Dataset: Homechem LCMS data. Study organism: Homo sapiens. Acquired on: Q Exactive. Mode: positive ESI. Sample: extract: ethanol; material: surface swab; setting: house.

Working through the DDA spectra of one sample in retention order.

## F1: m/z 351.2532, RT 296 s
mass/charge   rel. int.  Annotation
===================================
     79.054         285     C6H7+
     81.070         691     C6H9+
     83.085         199    C6H11+
     91.054         290     C7H7+
     93.070         609     C7H9+
     95.049         215    C6H7O+
     95.085         667    C7H11+
     97.065         163    C6H9O+
     99.080         277   C6H11O+
    105.070         394     C8H9+
    107.085         601    C8H11+
    109.065         239
    109.101         379    C8H13+
    111.080         217   C7H11O+
    119.085         426    C9H11+
    121.101         425    C9H13+
    123.080         231   C8H11O+
    125.096         196   C8H13O+
    131.085         191   C10H11+
    133.101         409   C10H13+
    135.117         314   C10H15+
    137.096         174   C9H13O+
    139.111         166   C9H15O+
    145.101         215   C11H13+
    147.117         368   C11H15+
    149.096         185  C10H13O+
    149.133         223   C11H17+
    151.112         330  C10H15O+
    159.117         184   C12H15+
    161.132         408   C12H17+
    163.112         239  C11H15O+
    171.117         172   C13H15+
    259.206         367
    277.216         436 C18H29O2+ loss of C3H6O2
    333.207         188
    351.253        1000 precursor
Annotation: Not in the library, but it fragments like FA 18:3;O offset by +56.0262 = +C3H4O. So [M+H]+ of C21H34O4. The scaffold is a hypothesis.

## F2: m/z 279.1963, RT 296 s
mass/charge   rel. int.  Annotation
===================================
     79.054         115     C6H7+
     81.070         422     C6H9+
     83.086         102    C6H11+
     93.070         356     C7H9+
     95.085         522    C7H11+
     97.065         248    C6H9O+
    105.070         140     C8H9+
    107.085         299    C8H11+
    109.065         199    C7H9O+
    109.101         314    C8H13+
    111.080         118   C7H11O+
    111.117         537    C8H15+
    119.085         158    C9H11+
    121.101         323    C9H13+
    123.080         112   C8H11O+
    123.117         127    C9H15+
    125.060        1000   C7H9O2+
    127.112         108   C8H15O+
    133.101         167   C10H13+
    135.117         252   C10H15+
    137.096         145   C9H13O+
    139.111         118   C9H15O+
    145.101         116   C11H13+
    147.117         118   C11H15+
    149.096         106  C10H13O+
    149.132         277   C11H17+
    151.075          93  C9H11O2+
    159.117         117   C12H15+
    163.112         102  C11H15O+
    165.091         252 C10H13O2+
    177.091         120 C11H13O2+
    183.102         258 C10H15O3+ loss of C7H12
    195.101         263 C11H15O3+ loss of C6H12
    209.117         111 C12H17O3+ loss of C5H10
    261.185         220 C17H25O2+ loss of H2O
    279.195         533 precursor
Annotation: Best ion formula, uncertain: C17H27O3+.

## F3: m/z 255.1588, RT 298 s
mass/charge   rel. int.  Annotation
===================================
     79.054         185     C6H7+
     81.034          63    C5H5O+
     81.070         182     C6H9+
     83.049          91    C5H7O+
     83.085         116    C6H11+
     91.054          86     C7H7+
     93.070         317     C7H9+
     95.049         105    C6H7O+
     95.085         414    C7H11+
     97.028          71   C5H5O2+
     97.065          66    C6H9O+
     99.044          81   C5H7O2+
    107.049          85    C7H7O+
    107.085         389    C8H11+
    109.101         274    C8H13+
    117.070          73     C9H9+
    119.085         175    C9H11+
    121.101         388    C9H13+
    125.096         102   C8H13O+
    131.085          74   C10H11+
    133.101         104   C10H13+
    135.117         788   C10H15+
    137.096          86   C9H13O+
    145.101         462   C11H13+
    159.117          83 C12H15+ loss of C2H8O4
    163.112         927 C11H15O+ loss of C3H8O3
    169.100          69
    171.117          68 C13H15+ loss of CH8O4
    173.096         102 C12H13O+ loss of C2H10O3
    173.132          78 C13H17+ loss of CH6O4
    181.122         187 C11H17O2+ loss of C3H6O2
    191.106          75 C12H15O2+ loss of C2H8O2
    209.116          73 C12H17O3+ loss of C2H6O
    219.137          64 C14H19O2+ loss of 2 H2O
    227.127        1000 C12H19O4+ loss of C2H4
    237.185          88
Annotation: C14H23O4+; most likely C14H22O4 as [M+H]+. No structure assigned.

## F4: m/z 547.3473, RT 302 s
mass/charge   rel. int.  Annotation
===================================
     79.054         149     C6H7+
     81.070         113     C6H9+
     83.049          46    C5H7O+
     83.086         196    C6H11+
     93.070          50     C7H9+
     95.085          37
     97.101         782    C7H13+
    107.085         263    C8H11+
    109.101          37
    111.080          33
    123.080          34
    125.096        1000   C8H13O+
    135.080          66   C9H11O+
    143.107         158  C8H15O2+
    153.091         135  C9H13O2+
    171.102          95  C9H15O3+
    189.112         649  C9H17O4+
    199.133          60 C11H19O3+
    217.143         134 C11H21O4+
    227.128         184 C12H19O4+
    245.138         141 C12H21O5+
    267.196          37
    277.180          32
    359.243         177 C19H35O6+
    369.227         204 C20H33O6+
    387.237         389 C20H35O7+
    511.326          95 C28H47O8+ loss of 2 H2O
    529.336         103 C28H49O9+ loss of H2O
Annotation: C28H51O10+; most likely C28H50O10 as [M+H]+. No structure assigned.

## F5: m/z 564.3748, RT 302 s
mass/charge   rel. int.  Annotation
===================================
     79.054         157     C6H7+
     81.070         153     C6H9+
     83.049          78    C5H7O+
     83.085         186    C6H11+
     93.070          83     C7H9+
     95.049          50    C6H7O+
     95.085          65    C7H11+
     97.101         549    C7H13+
     99.080          60   C6H11O+
    107.085         268    C8H11+
    109.065          66    C7H9O+
    109.101          85    C8H13+
    111.080          44   C7H11O+
    119.086          68    C9H11+
    123.080          79   C8H11O+
    125.096        1000   C8H13O+
    133.101          68   C10H13+
    135.081          72   C9H11O+
    143.107         221  C8H15O2+
    145.101          43   C11H13+
    149.096          42  C10H13O+
    151.076          51  C9H11O2+
    153.091         123  C9H13O2+
    171.101         105  C9H15O3+
    189.112         598  C9H17O4+
    199.132          50 C11H19O3+
    217.143         132 C11H21O4+
    227.128         279 C12H19O4+
    245.137         231 C12H21O5+
    267.196          59 C16H27O3+
    277.181          44
    359.242         184 C19H35O6+
    369.228         237
    387.237         462 C20H35O7+
    511.325         121 C28H47O8+ loss of 2 H2O + NH3
    529.337         156 C28H49O9+ loss of H2O + NH3
Annotation: C28H54NO10+; most likely C28H50O10 as [M+NH4]+. No structure assigned.

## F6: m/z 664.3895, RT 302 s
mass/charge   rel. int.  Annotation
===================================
     79.054          71     C6H7+
     81.070          98     C6H9+
     83.049          42    C5H7O+
     83.086         108    C6H11+
     91.054         116     C7H7+
     93.070          62     C7H9+
     97.101         327    C7H13+
    105.070          54     C8H9+
    107.086         120    C8H11+
    109.101         159    C8H13+
    125.096         469   C8H13O+
    133.101         441   C10H13+
    135.080          45   C9H11O+
    143.107          40
    151.112         286  C10H15O+
    153.091          58  C9H13O2+
    161.096          93  C11H13O+
    169.122          48 C10H17O2+
    171.102         109  C9H15O3+
    179.106          87 C11H15O2+
    189.112         427  C9H17O4+
    215.127         158 C11H19O4+
    227.128        1000 C12H19O4+
    245.138         169 C12H21O5+
    253.143         265 C14H21O4+
    271.153          83 C14H23O5+
    331.190          39
    397.219         172
    415.232         257 C21H35O8+
    423.236         176
    441.248         395 C23H37O8+
    459.259         312 C23H39O9+
    575.320          53 C32H47O9+ loss of H11NO4
    593.330         120 C32H49O10+ loss of H9NO3
    611.341         129 C32H51O11+ loss of 2 H2O + NH3
    629.351         139 C32H53O12+ loss of H2O + NH3
Annotation: C32H58NO13+; most likely C32H54O13 as [M+NH4]+. No structure assigned.

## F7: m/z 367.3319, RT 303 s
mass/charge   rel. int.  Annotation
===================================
     83.086          30
     93.070          33
    107.085          31
    149.132          47   C11H17+
    166.159          87  C11H20N+
    183.185         917 C11H23N2+
    184.169          68 C11H22NO+
    349.321         645 C22H41N2O+ loss of H2O
    367.332        1000 precursor
Annotation: Ion formula C22H43N2O2+; adduct and structure open. Class: Lactams.

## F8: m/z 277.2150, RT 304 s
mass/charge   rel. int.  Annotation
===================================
     79.054         234     C6H7+
     81.070         270     C6H9+
     83.049          57    C5H7O+
     83.086          75    C6H11+
     91.054         130     C7H7+
     93.070         442     C7H9+
     95.049          69    C6H7O+
     95.085         251    C7H11+
     99.080          96   C6H11O+
    105.070         141     C8H9+
    107.085         322    C8H11+
    109.065          62    C7H9O+
    109.101         166    C8H13+
    111.080          57   C7H11O+
    117.070          61     C9H9+
    119.085         165    C9H11+
    121.101         255    C9H13+
    131.085          73   C10H11+
    133.101         179   C10H13+
    135.117         261   C10H15+
    145.101         110   C11H13+
    147.117         144   C11H15+
    149.096          66  C10H13O+
    149.132         173   C11H17+
    151.112          87  C10H15O+
    159.117          69   C12H15+
    161.132         107   C12H17+
    163.112         144  C11H15O+
    163.148          76   C12H19+
    165.127          67  C11H17O+
    171.117          81
    175.148          60   C13H19+
    185.132          60
    241.195          80 C18H25+ loss of 2 H2O
    259.205         159 C18H27O+ loss of H2O
    277.216        1000 precursor
Annotation: Ion formula C18H29O2+; adduct and structure open.

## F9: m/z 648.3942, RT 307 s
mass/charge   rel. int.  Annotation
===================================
     79.054          99     C6H7+
     81.070         139     C6H9+
     83.049         108    C5H7O+
     83.086         234    C6H11+
     93.070         202     C7H9+
     95.085         178    C7H11+
     97.101         462    C7H13+
    107.085         265    C8H11+
    109.065          83    C7H9O+
    109.101         111    C8H13+
    111.080         141   C7H11O+
    121.101         336    C9H13+
    125.096         742   C8H13O+
    131.085          90   C10H11+
    135.080         122   C9H11O+
    135.117          97   C10H15+
    139.111         169   C9H15O+
    143.107         103  C8H15O2+
    149.096         102  C10H13O+
    153.091         128  C9H13O2+
    163.112         250  C11H15O+
    171.102         131  C9H15O3+
    175.096         144  C8H15O4+
    185.117          95 C10H17O3+
    189.112         616  C9H17O4+
    213.112         219 C11H17O4+
    227.127        1000 C12H19O4+
    245.138         506 C12H21O5+
    301.165         106 C15H25O6+
    369.226         393 C20H33O6+
    387.236         214 C20H35O7+
    401.218         100 C20H33O8+
    443.264         143 C23H39O8+
    457.245          85
    471.258         215 C24H39O9+
    613.362         211
Annotation: C32H58NO12+; most likely C32H54O12 as [M+NH4]+. No structure assigned.

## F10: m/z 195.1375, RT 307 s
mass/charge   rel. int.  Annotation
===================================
     79.054         351     C6H7+
     81.034         116    C5H5O+
     81.070        1000     C6H9+
     83.049         145    C5H7O+
     83.086         123    C6H11+
     85.065         120    C5H9O+
     91.054         318     C7H7+
     93.070         745     C7H9+
     95.049         125    C6H7O+
     95.085         396    C7H11+
     97.065         172 C6H9O+ loss of C6H10O
    101.060          42 C5H9O2+ loss of C7H10
    105.070         127 C8H9+ loss of C4H10O2
    107.049          41 C7H7O+ loss of C5H12O
    107.085         445 C8H11+ loss of C4H8O2
    109.065          68 C7H9O+ loss of C5H10O
    109.101          74 C8H13+ loss of C4H6O2
    111.080         100 C7H11O+ loss of C5H8O
    117.070         182 C9H9+ loss of C3H10O2
    119.085          82 C9H11+ loss of C3H8O2
    121.065         130 C8H9O+ loss of C4H10O
    121.101         221 C9H13+ loss of C3H6O2
    123.080          38
    131.085         210 C10H11+ loss of C2H8O2
    133.101         385 C10H13+ loss of C2H6O2
    135.080         171 C9H11O+ loss of C3H8O
    135.117         624 C10H15+ loss of C2H4O2
    137.096          98 C9H13O+ loss of C3H6O
    138.066          50
    149.096         106 C10H13O+ loss of C2H6O
    149.132         330 C11H17+ loss of CH2O2
    151.111          98 C10H15O+ loss of C2H4O
    159.117         412 C12H15+ loss of 2 H2O
    177.091          61
    177.127         296 C12H17O+ loss of H2O
    195.138         453 precursor
Annotation: Ion formula C12H19O2+; adduct and structure open. May be an in-source fragment.

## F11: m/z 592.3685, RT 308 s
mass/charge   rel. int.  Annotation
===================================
     79.054          88     C6H7+
     81.070          68     C6H9+
     83.086         154    C6H11+
     93.070          38
     97.101         654    C7H13+
    107.085         198    C8H11+
    109.101          34
    125.096        1000   C8H13O+
    135.080          85   C9H11O+
    143.107          94  C8H15O2+
    153.091         168  C9H13O2+
    171.101         237  C9H15O3+
    189.112         795  C9H17O4+
    227.128         811 C12H19O4+
    245.138         198 C12H21O5+
    277.180          37
    369.227         369 C20H33O6+
    387.237         509 C20H35O7+
    397.222         114
    415.232         271 C21H35O8+
    539.320         242 C29H47O9+ loss of 2 H2O + NH3
    557.332         205 C29H49O10+ loss of H2O + NH3
Annotation: C29H54NO11+; most likely C29H50O11 as [M+NH4]+. No structure assigned.

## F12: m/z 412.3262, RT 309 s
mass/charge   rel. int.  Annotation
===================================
     89.060        1000   C4H9O2+
    133.086         509  C6H13O3+
    177.112         128  C8H17O4+
    283.175         260 C12H27O7+
    395.300         133 C20H43O7+ loss of NH3
Annotation: C20H46NO7+; most likely C20H42O7 as [M+NH4]+. No structure assigned. Class: Organooxygen compounds.
Candidates for C20H42O7 [M+NH4]+, with the chance of each: CCCCCCCCOCCOCCOCCOCCOCCOCCO (38%); CCCCC(CC)COCCOCCOCCOCCOCCOCCO (4%); none of these (58%)

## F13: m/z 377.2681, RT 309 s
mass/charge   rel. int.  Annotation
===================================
     81.070         499     C6H9+
     85.065         335    C5H9O+
     93.070         548     C7H9+
     95.085         775    C7H11+
     97.065         314    C6H9O+
     99.044         645   C5H7O2+
     99.081         286   C6H11O+
    105.070         396     C8H9+
    107.085        1000    C8H11+
    109.065         497    C7H9O+
    109.101         424    C8H13+
    111.080         307   C7H11O+
    119.085         656    C9H11+
    121.101         640    C9H13+
    123.080         620   C8H11O+
    125.096         881   C8H13O+
    127.112         529   C8H15O+
    131.085         330   C10H11+
    133.101         613   C10H13+
    135.080         422   C9H11O+
    135.116         333   C10H15+
    137.096         313   C9H13O+
    145.101         494   C11H13+
    147.117         588   C11H15+
    149.096         577  C10H13O+
    151.112         309  C10H15O+
    155.107         375  C9H15O2+
    159.117         428   C12H15+
    163.112         532  C11H15O+
    165.127         421  C11H17O+
    173.132         347   C13H17+
    189.127         586  C13H17O+
    193.158         293  C13H21O+
    341.247         295 C23H33O2+ loss of 2 H2O
    359.258         611 C23H35O3+ loss of H2O
    377.272         418 precursor
Annotation: Best ion formula, uncertain: C23H37O4+.

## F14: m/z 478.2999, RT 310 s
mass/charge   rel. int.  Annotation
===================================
     79.054          71     C6H7+
     81.070          66     C6H9+
     83.086         141    C6H11+
     91.054          33
     93.070          93     C7H9+
     95.085          34
     97.101         550    C7H13+
     99.044          35
    107.085         291    C8H11+
    109.101          52    C8H13+
    111.080          38
    117.070          30
    119.085          35
    121.101          35
    125.096        1000   C8H13O+
    135.080         183   C9H11O+
    143.106          59  C8H15O2+
    149.096          34
    153.091         166  C9H13O2+
    171.101         186  C9H15O3+
    171.138          38
    189.112         732  C9H17O4+
    217.143         245 C11H21O4+
    227.128         769 C12H19O4+
    245.138         678 C12H21O5+
    273.169         354 C14H25O5+
    397.221          69 C21H33O7+ loss of C2H11NO2
    443.263         362 C23H39O8+ loss of H2O + NH3
Annotation: C23H44NO9+; most likely C23H40O9 as [M+NH4]+. No structure assigned. Class: Glycerolipids.
Candidates for C23H40O9 [M+NH4]+, with the chance of each: CCOC(=O)CCCCCCCC(=O)OCC(O)COC(=O)CCCCCCCC(=O)O (in silico) (8%); CCOC(=O)CCCCCCCC(=O)OCC(CO)OC(=O)CCCCCCCC(=O)O (in silico) (6%); CCOC(=O)CCCCCCCC(=O)OC(CO)COC(=O)CCCCCCCC(=O)O (in silico) (3%); none of these (83%)

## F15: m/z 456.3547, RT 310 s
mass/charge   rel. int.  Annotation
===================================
     87.044          49   C4H7O2+
     89.060        1000   C4H9O2+
     93.070          35
     95.086          39
    113.132          33
    117.091          33
    133.086         543  C6H13O3+
    177.112         133  C8H17O4+
    239.149          32
    245.212          30
    283.175          31
    327.200         140 C14H31O8+
    439.327         129 C22H47O8+ loss of NH3
Annotation: C22H50NO8+; most likely C22H46O8 as [M+NH4]+. No structure assigned. Class: Organooxygen compounds.
Candidates for C22H46O8 [M+NH4]+, with the chance of each: CCCCCCCCOCCOCCOCCOCCOCCOCCOCCO (50%); CCCCC(CC)COCCOCCOCCOCCOCCOCCOCCO (7%); none of these (43%)

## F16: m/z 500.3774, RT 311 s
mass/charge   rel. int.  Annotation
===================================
     81.070          41     C6H9+
     83.085          34
     87.044          48   C4H7O2+
     89.060        1000   C4H9O2+
     93.070          48     C7H9+
     95.085          39
     99.044          51   C5H7O2+
    105.070          30
    107.085          54    C8H11+
    109.065          38
    113.132          36
    117.090          32
    119.085          39
    123.080          42   C8H11O+
    125.096          63   C8H13O+
    133.086         495  C6H13O3+
    139.111          32
    145.101          32
    149.096          63  C10H13O+
    151.111          56  C10H15O+
    153.091          37
    165.091          34
    167.107          86 C10H15O2+
    177.112         129  C8H17O4+
    183.101          35
    195.101         122 C11H15O3+
    201.184          30
    245.211          42 C14H29O3+
    277.180          51
    295.190          60
    371.227         106 C16H35O9+
    483.352          97 C24H51O9+ loss of NH3
Annotation: C24H54NO9+; most likely C24H50O9 as [M+NH4]+. No structure assigned. Class: Organooxygen compounds.
Candidates for C24H50O9 [M+NH4]+, with the chance of each: CCCCCCCCOCCOCCOCCOCCOCCOCCOCCOCCO (37%); none of these (63%)

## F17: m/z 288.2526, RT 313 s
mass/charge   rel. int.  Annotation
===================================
     88.076         618  C4H10NO+
    106.086        1000 C4H12NO2+
    227.200         312 C14H27O2+ loss of C2H7NO
    270.242          51 C16H32NO2+ loss of H2O
    288.253         139 precursor
Annotation: [M+H]+, C16H33NO3, CCCCCCCCCCCC(=O)N(CCO)CCO, Lauryl diethanolamide [level 2] Chain isomers are possible. Belongs to Lipids and lipid-like molecules > Fatty Acyls.

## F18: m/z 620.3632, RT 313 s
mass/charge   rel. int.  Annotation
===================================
     79.054          46     C6H7+
     81.070          38
     83.086          94    C6H11+
     93.070          32
     97.101         376    C7H13+
    107.085         114    C8H11+
    125.096         573   C8H13O+
    135.080          65   C9H11O+
    143.107          33
    153.091         193  C9H13O2+
    171.101         169  C9H15O3+
    189.112         528  C9H17O4+
    227.128        1000 C12H19O4+
    241.144          30
    245.138         125 C12H21O5+
    379.211          99
    397.222         512 C21H33O7+
    415.232         637 C21H35O8+
    549.305         112 C30H45O9+ loss of H9NO3
    567.315         210 C30H47O10+ loss of 2 H2O + NH3
    585.326         190 C30H49O11+ loss of H2O + NH3
Annotation: Best ion formula, uncertain: C30H54NO12+.
